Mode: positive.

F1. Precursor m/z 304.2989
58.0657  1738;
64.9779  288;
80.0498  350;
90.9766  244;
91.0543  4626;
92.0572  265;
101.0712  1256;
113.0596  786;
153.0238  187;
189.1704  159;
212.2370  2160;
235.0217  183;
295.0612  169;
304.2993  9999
Fragment formulas: 212.2370 C14H30N+, 91.0543 C7H7+, 80.0498 C5H6N+, 58.0657 C3H8N+. Benzododecinium, CCCCCCCCCCCC[N+](C)(C)Cc1ccccc1 or a close isomer (C21H38N, [M]+). Class: Benzene and substituted derivatives. Confidence 0.98. Eluted at 21.6 min.
Candidates for C21H38N [M]+, with the chance of each: 0.98 Benzododecinium, CCCCCCCCCCCC[N+](C)(C)Cc1ccccc1; 0.02 something else

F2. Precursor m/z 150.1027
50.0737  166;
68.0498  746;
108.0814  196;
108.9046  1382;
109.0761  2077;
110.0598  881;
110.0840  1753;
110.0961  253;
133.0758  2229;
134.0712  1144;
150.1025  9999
Assigned ions: 134.0712 C7H8N3+, 133.0758 C8H9N2+, 109.0761 C6H9N2+, 68.0498 C4H6N+. Ion formula C8H12N3+; adduct and structure open. Confidence 1.00. Eluted at 21.6 min.

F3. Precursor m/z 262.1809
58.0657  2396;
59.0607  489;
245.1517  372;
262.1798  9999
Ion formula C16H24NO2+; adduct and structure open. Confidence 0.96. Eluted at 21.6 min.

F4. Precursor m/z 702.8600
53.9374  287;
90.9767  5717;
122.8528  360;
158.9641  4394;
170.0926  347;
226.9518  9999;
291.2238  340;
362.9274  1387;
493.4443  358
No annotation. Eluted at 21.6 min.

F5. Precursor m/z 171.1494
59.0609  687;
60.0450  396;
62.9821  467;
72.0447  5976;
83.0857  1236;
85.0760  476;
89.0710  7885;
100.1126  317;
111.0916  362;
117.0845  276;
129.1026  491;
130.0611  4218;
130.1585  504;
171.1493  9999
Assigned ions: 129.1026 C6H13N2O+, 89.0710 C3H9N2O+, 85.0760 C4H9N2+, 83.0857 C6H11+, 72.0447 C3H6NO+, 59.0609 C2H7N2+. Ion C9H19N2O+, likely [M+H]+ of C9H18N2O; structure open. Confidence 0.92. Eluted at 21.7 min.

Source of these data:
Mass spectrometer: Q-Exactive plus
Study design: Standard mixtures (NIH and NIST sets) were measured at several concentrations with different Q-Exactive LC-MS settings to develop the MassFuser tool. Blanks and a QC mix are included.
Sample metadata: dose: concentration level 4; method: MS1 resolution 17K, TOP4; material: NIH standard mixture; run type: standard
Study: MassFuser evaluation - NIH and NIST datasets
